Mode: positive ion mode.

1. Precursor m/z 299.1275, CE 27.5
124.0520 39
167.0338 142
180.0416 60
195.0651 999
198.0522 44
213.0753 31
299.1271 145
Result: Likely formula C18H18O4 ([M+H]+, ion C18H19O4+). Class: Linear 1,3-diarylpropanoids.
Peak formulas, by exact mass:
167.0338 C8H7O4+
195.0651 C10H11O4+
299.1271 C18H19O4+ (precursor)

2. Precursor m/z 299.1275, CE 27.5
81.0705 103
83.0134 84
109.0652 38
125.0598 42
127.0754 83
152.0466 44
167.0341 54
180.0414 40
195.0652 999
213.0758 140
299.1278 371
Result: Likely formula C18H18O4 ([M+H]+, ion C18H19O4+).
Chance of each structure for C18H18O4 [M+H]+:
CC1=C(O)C(C)(C)C2=C(C(=O)CC(c3ccccc3)O2)C1=O 24%
CC1=C(O)C(C)(C)C(=O)C2=C1OC(c1ccccc1)CC2=O 10%
CC1C(=O)C(C(=O)C=Cc2ccccc2)C(=O)C(C)(C)C1=O 7%
not listed 59%
Peak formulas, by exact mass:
81.0705 C6H9+
83.0134 C4H3O2+
125.0598 C7H9O2+
127.0754 C7H11O2+
167.0341 C8H7O4+
195.0652 C10H11O4+
299.1278 C18H19O4+ (precursor)

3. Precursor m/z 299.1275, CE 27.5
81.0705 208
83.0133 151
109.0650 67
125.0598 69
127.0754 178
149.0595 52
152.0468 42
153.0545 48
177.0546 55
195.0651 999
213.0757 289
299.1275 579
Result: Likely formula C18H18O4 ([M+H]+, ion C18H19O4+).
Chance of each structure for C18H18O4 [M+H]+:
CC1=C(O)C(C)(C)C2=C(C(=O)CC(c3ccccc3)O2)C1=O 24%
CC1=C(O)C(C)(C)C(=O)C2=C1OC(c1ccccc1)CC2=O 10%
CC1C(=O)C(C(=O)C=Cc2ccccc2)C(=O)C(C)(C)C1=O 7%
not listed 59%
Peak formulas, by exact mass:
81.0705 C6H9+
83.0133 C4H3O2+
109.0650 C7H9O+
125.0598 C7H9O2+
127.0754 C7H11O2+
149.0595 C9H9O2+
153.0545 C8H9O3+
177.0546 C10H9O3+
195.0651 C10H11O4+
299.1275 C18H19O4+ (precursor)

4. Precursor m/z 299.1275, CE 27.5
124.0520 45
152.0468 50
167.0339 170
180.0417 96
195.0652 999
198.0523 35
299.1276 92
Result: Likely formula C18H18O4 ([M+H]+, ion C18H19O4+). Class: Linear 1,3-diarylpropanoids.
Peak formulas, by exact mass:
167.0339 C8H7O4+
195.0652 C10H11O4+
299.1276 C18H19O4+ (precursor)

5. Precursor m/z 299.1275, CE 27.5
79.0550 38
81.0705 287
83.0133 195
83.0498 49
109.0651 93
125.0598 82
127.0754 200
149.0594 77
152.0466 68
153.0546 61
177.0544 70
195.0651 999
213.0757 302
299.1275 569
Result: Likely formula C18H18O4 ([M+H]+, ion C18H19O4+).
Chance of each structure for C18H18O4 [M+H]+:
CC1=C(O)C(C)(C)C2=C(C(=O)CC(c3ccccc3)O2)C1=O 24%
CC1=C(O)C(C)(C)C(=O)C2=C1OC(c1ccccc1)CC2=O 10%
CC1C(=O)C(C(=O)C=Cc2ccccc2)C(=O)C(C)(C)C1=O 7%
not listed 59%
Peak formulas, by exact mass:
81.0705 C6H9+
83.0133 C4H3O2+
83.0498 C5H7O+
109.0651 C7H9O+
125.0598 C7H9O2+
127.0754 C7H11O2+
149.0594 C9H9O2+
153.0546 C8H9O3+
177.0544 C10H9O3+
195.0651 C10H11O4+
299.1275 C18H19O4+ (precursor)

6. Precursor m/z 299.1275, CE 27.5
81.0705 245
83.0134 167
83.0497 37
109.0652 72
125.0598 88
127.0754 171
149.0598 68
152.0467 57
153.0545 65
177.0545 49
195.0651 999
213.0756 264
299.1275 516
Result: Likely formula C18H18O4 ([M+H]+, ion C18H19O4+).
Chance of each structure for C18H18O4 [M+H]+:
CC1=C(O)C(C)(C)C2=C(C(=O)CC(c3ccccc3)O2)C1=O 24%
CC1=C(O)C(C)(C)C(=O)C2=C1OC(c1ccccc1)CC2=O 10%
CC1C(=O)C(C(=O)C=Cc2ccccc2)C(=O)C(C)(C)C1=O 7%
not listed 59%
Peak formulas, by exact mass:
81.0705 C6H9+
83.0134 C4H3O2+
109.0652 C7H9O+
125.0598 C7H9O2+
127.0754 C7H11O2+
149.0598 C9H9O2+
153.0545 C8H9O3+
177.0545 C10H9O3+
195.0651 C10H11O4+
299.1275 C18H19O4+ (precursor)

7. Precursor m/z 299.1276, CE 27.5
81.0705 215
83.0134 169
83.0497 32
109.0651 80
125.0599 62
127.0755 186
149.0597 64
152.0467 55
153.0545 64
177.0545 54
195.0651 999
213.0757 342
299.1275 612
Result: Likely formula C18H18O4 ([M+H]+, ion C18H19O4+).
Chance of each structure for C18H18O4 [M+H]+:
CC1=C(O)C(C)(C)C2=C(C(=O)CC(c3ccccc3)O2)C1=O 24%
CC1=C(O)C(C)(C)C(=O)C2=C1OC(c1ccccc1)CC2=O 10%
CC1C(=O)C(C(=O)C=Cc2ccccc2)C(=O)C(C)(C)C1=O 7%
not listed 59%
Peak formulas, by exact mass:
81.0705 C6H9+
83.0134 C4H3O2+
109.0651 C7H9O+
125.0599 C7H9O2+
127.0755 C7H11O2+
149.0597 C9H9O2+
153.0545 C8H9O3+
177.0545 C10H9O3+
195.0651 C10H11O4+
299.1275 C18H19O4+ (precursor)

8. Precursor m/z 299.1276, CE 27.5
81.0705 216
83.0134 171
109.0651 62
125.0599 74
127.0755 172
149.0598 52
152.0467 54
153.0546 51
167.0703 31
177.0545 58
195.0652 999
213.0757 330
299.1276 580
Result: Likely formula C18H18O4 ([M+H]+, ion C18H19O4+).
Chance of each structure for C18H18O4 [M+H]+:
CC1=C(O)C(C)(C)C2=C(C(=O)CC(c3ccccc3)O2)C1=O 24%
CC1=C(O)C(C)(C)C(=O)C2=C1OC(c1ccccc1)CC2=O 10%
CC1C(=O)C(C(=O)C=Cc2ccccc2)C(=O)C(C)(C)C1=O 7%
not listed 59%
Peak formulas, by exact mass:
81.0705 C6H9+
83.0134 C4H3O2+
109.0651 C7H9O+
125.0599 C7H9O2+
127.0755 C7H11O2+
149.0598 C9H9O2+
153.0546 C8H9O3+
177.0545 C10H9O3+
195.0652 C10H11O4+
299.1276 C18H19O4+ (precursor)

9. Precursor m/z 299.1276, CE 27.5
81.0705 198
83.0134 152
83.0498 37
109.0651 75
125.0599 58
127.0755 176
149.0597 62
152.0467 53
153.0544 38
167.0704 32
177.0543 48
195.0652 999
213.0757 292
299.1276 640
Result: Likely formula C18H18O4 ([M+H]+, ion C18H19O4+).
Chance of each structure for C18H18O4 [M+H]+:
CC1=C(O)C(C)(C)C2=C(C(=O)CC(c3ccccc3)O2)C1=O 24%
CC1=C(O)C(C)(C)C(=O)C2=C1OC(c1ccccc1)CC2=O 10%
CC1C(=O)C(C(=O)C=Cc2ccccc2)C(=O)C(C)(C)C1=O 7%
not listed 59%
Peak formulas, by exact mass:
81.0705 C6H9+
83.0134 C4H3O2+
109.0651 C7H9O+
125.0599 C7H9O2+
127.0755 C7H11O2+
149.0597 C9H9O2+
177.0543 C10H9O3+
195.0652 C10H11O4+
299.1276 C18H19O4+ (precursor)

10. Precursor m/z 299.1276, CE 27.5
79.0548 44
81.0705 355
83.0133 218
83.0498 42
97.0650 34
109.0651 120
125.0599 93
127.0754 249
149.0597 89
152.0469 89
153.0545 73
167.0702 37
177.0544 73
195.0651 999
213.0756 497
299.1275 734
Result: Likely formula C18H18O4 ([M+H]+, ion C18H19O4+).
Chance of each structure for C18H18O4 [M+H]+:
CC1=C(O)C(C)(C)C2=C(C(=O)CC(c3ccccc3)O2)C1=O 24%
CC1=C(O)C(C)(C)C(=O)C2=C1OC(c1ccccc1)CC2=O 10%
CC1C(=O)C(C(=O)C=Cc2ccccc2)C(=O)C(C)(C)C1=O 7%
not listed 59%
Peak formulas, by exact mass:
79.0548 C6H7+
81.0705 C6H9+
83.0133 C4H3O2+
83.0498 C5H7O+
109.0651 C7H9O+
125.0599 C7H9O2+
127.0754 C7H11O2+
149.0597 C9H9O2+
153.0545 C8H9O3+
177.0544 C10H9O3+
195.0651 C10H11O4+
299.1275 C18H19O4+ (precursor)

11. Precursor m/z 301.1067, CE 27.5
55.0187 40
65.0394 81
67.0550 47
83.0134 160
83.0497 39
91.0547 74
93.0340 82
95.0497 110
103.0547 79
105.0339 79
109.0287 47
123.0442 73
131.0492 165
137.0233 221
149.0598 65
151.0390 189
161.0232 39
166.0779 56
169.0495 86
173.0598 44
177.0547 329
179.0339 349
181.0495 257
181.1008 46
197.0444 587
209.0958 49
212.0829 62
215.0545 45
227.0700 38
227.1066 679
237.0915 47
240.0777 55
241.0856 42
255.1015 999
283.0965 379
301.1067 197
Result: Likely formula C17H16O5 ([M+H]+, ion C17H17O5+).
Peak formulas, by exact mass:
55.0187 C3H3O+
65.0394 C5H5+
67.0550 C5H7+
83.0134 C4H3O2+
91.0547 C7H7+
93.0340 C6H5O+
95.0497 C6H7O+
103.0547 C8H7+
105.0339 C7H5O+
109.0287 C6H5O2+
123.0442 C7H7O2+
131.0492 C9H7O+
137.0233 C7H5O3+
149.0598 C9H9O2+
151.0390 C8H7O3+
169.0495 C8H9O4+
173.0598 C11H9O2+
177.0547 C10H9O3+
179.0339 C9H7O4+
181.0495 C9H9O4+
181.1008 C14H13+
197.0444 C9H9O5+
209.0958 C15H13O+
227.1066 C15H15O2+
237.0915 C16H13O2+
241.0856 C15H13O3+
255.1015 C16H15O3+
283.0965 C17H15O4+
301.1067 C17H17O5+ (precursor)

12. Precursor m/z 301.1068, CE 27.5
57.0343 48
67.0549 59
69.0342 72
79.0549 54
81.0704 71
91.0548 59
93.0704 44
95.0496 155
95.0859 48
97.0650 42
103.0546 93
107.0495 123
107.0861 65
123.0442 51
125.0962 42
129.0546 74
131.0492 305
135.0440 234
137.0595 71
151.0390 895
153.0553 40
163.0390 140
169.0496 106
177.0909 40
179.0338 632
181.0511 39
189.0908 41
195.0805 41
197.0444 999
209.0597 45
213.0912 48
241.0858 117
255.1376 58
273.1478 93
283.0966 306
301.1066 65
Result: Likely formula C17H16O5 ([M+H]+, ion C17H17O5+).
Chance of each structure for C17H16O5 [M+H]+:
Cryptochinone a, O=C1CC2C3=C(CC(O)C2O1)OC(c1ccccc1)CC3=O 45%
O=C1CC2C(=C(O)C=Cc3ccccc3)C(=O)CC(O)C2O1 11%
O=C1CC2C3=C(OC(c4ccccc4)CC3=O)C(O)CC2O1 (in silico) 3%
not listed 41%
Peak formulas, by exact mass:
57.0343 C3H5O+
67.0549 C5H7+
69.0342 C4H5O+
79.0549 C6H7+
81.0704 C6H9+
91.0548 C7H7+
93.0704 C7H9+
95.0496 C6H7O+
95.0859 C7H11+
97.0650 C6H9O+
103.0546 C8H7+
107.0495 C7H7O+
107.0861 C8H11+
123.0442 C7H7O2+
129.0546 C6H9O3+
131.0492 C9H7O+
135.0440 C8H7O2+
137.0595 C8H9O2+
151.0390 C8H7O3+
153.0553 C8H9O3+
163.0390 C9H7O3+
169.0496 C8H9O4+
177.0909 C11H13O2+
179.0338 C9H7O4+
189.0908 C12H13O2+
195.0805 C14H11O+
197.0444 C9H9O5+
209.0597 C14H9O2+
213.0912 C14H13O2+
241.0858 C15H13O3+
283.0966 C17H15O4+
301.1066 C17H17O5+ (precursor)

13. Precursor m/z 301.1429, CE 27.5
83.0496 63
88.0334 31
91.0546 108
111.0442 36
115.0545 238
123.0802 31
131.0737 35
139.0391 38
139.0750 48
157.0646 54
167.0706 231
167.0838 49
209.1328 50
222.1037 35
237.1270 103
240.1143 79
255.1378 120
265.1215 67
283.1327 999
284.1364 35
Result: Likely formula C18H20O4 ([M+H]+, ion C18H21O4+).
Peak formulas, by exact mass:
83.0496 C5H7O+
91.0546 C7H7+
115.0545 C9H7+
139.0750 C8H11O2+
157.0646 C11H9O+
167.0706 C9H11O3+
209.1328 C16H17+
237.1270 C17H17O+
255.1378 C17H19O2+
265.1215 C18H17O2+
283.1327 C18H19O3+

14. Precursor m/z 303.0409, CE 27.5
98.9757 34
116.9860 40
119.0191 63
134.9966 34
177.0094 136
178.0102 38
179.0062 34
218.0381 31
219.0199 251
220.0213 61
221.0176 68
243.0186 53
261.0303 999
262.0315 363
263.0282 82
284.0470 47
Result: Not annotated.

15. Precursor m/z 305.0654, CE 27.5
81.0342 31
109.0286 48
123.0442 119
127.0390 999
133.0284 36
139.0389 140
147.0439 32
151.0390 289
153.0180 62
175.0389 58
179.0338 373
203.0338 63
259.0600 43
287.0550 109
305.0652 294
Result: Likely formula C15H12O7 ([M+H]+, ion C15H13O7+).
Peak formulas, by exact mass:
109.0286 C6H5O2+
123.0442 C7H7O2+
127.0390 C6H7O3+
139.0389 C7H7O3+
151.0390 C8H7O3+
153.0180 C7H5O4+
175.0389 C10H7O3+
179.0338 C9H7O4+
203.0338 C11H7O4+
259.0600 C14H11O5+
287.0550 C15H11O6+
305.0652 C15H13O7+ (precursor)

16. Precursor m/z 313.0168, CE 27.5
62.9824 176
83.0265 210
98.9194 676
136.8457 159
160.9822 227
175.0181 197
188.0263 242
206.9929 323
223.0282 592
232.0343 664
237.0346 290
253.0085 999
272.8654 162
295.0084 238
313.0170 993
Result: No confident match or formula.

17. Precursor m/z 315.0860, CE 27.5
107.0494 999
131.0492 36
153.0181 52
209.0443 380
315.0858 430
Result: Likely formula C17H14O6 ([M+H]+, ion C17H15O6+).
Peak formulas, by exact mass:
107.0494 C7H7O+
153.0181 C7H5O4+
209.0443 C10H9O5+
315.0858 C17H15O6+ (precursor)

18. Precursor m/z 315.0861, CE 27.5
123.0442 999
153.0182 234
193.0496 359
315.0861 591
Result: Likely formula C17H14O6 ([M+H]+, ion C17H15O6+). Class: Benzopyrans.
Peak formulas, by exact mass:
123.0442 C7H7O2+
153.0182 C7H5O4+
193.0496 C10H9O4+
315.0861 C17H15O6+ (precursor)

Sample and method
Organism listed for the study: Morella rubra
Instrument: Q Exactive
Project: Reference metabolome of Morella rubra, several tissues, redundant spectra removed
